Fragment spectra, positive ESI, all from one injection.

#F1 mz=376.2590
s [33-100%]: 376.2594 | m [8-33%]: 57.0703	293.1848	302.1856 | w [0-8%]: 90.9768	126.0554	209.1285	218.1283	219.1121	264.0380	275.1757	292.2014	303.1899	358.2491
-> Main product ions: 302.1856 C17H24N3O2+, 293.1848 C16H25N2O3+, 292.2014 C16H26N3O2+, 275.1757 C16H23N2O2+, 209.1285 C11H17N2O2+, 57.0703 C4H9+. Ion formula C21H34N3O3+; adduct and structure open. Likely class: Benzene and substituted derivatives. Confidence 0.93. It comes off at 5.3 min.

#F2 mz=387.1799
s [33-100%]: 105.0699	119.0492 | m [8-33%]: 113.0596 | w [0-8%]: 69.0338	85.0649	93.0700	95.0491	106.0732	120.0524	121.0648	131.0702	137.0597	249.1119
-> Ion formula C22H27O6+; adduct and structure open. Likely class: Benzene and substituted derivatives. Confidence 0.99. It comes off at 5.4 min.

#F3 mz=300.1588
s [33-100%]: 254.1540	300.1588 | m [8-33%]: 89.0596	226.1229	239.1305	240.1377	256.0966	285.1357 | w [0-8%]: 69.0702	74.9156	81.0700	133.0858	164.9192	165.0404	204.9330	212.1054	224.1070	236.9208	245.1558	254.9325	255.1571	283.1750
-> Formula only (level 4): C18H21NO3, [M+H]+. It comes off at 5.6 min.

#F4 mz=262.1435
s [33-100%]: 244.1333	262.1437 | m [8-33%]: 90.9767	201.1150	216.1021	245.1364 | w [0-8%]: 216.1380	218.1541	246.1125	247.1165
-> Main product ions: 244.1333 C15H18NO2+, 216.1021 C13H14NO2+. C15H20NO3+; most likely C15H19NO3 as [M+H]+. No structure assigned. Confidence 0.84. It comes off at 5.8 min.
Ranked candidates for C15H19NO3 [M+H]+: CCN(CC)c1ccc2c(C)c(CO)c(=O)oc2c1 (0.36); not listed (0.64)

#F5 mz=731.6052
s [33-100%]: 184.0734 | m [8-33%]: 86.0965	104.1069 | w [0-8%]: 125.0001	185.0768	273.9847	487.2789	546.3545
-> Assigned ions: 184.0734 C5H15NO4P+, 104.1069 C5H14NO+, 86.0965 C5H12N+. Lipid: SM 36:1;O2 (C41H83N2O6P, [M+H]+). Sum composition; the individual chains are not resolved. It comes off at 6.9 min.

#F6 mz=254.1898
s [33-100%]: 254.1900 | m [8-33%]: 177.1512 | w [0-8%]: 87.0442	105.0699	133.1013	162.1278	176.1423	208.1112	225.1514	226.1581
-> Ion formula C18H24N+; adduct and structure open. Likely class: Benzene and substituted derivatives. Confidence 0.98. It comes off at 7.7 min.

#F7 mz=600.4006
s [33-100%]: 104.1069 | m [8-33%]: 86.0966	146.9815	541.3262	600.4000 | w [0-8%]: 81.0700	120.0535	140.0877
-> Fragments: 541.3262 C27H51NaO7P+, 104.1069 C5H14NO+. C30H60NNaO7P+; most likely C30H60NO7P as [M+Na]+. No structure assigned. Likely class: Glycerophospholipids. Confidence 0.98. It comes off at 7.7 min.

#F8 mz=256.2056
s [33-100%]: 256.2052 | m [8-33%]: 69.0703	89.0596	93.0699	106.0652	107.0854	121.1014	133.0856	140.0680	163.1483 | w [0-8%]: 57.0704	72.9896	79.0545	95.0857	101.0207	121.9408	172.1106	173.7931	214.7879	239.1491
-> Ion formula C18H26N+; adduct and structure open. Confidence 1.00. It comes off at 7.8 min.
Ranked candidates for C18H25N [M+H]+: 3,5-diethyl-1-phenyl-2-propyl-2H-pyridine, CCCC1C(CC)=CC(CC)=CN1c1ccccc1 (0.29); not listed (0.71)

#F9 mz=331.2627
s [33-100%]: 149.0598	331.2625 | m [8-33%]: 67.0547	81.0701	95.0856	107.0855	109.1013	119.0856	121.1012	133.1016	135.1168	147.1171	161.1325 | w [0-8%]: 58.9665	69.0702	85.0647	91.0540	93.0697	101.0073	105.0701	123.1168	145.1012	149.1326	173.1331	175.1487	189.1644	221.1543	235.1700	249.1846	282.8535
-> Ion formula C22H35O2+; adduct and structure open. Confidence 1.00. It comes off at 8.0 min.

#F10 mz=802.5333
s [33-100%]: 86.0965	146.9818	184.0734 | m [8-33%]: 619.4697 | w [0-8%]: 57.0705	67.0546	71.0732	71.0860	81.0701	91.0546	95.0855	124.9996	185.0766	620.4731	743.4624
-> Ion formula C44H78NNaO8P+; adduct and structure open. Likely class: Glycerophospholipids. Confidence 0.97. It comes off at 8.8 min.

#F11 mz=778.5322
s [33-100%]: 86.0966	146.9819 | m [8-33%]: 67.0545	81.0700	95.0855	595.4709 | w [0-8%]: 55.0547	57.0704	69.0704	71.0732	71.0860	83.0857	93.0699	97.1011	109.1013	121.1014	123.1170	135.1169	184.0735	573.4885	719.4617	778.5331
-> Lipid PC 34:3 (C42H78NO8P, [M+Na]+); chains and positions are not fixed. Confidence 0.93. It comes off at 8.9 min.
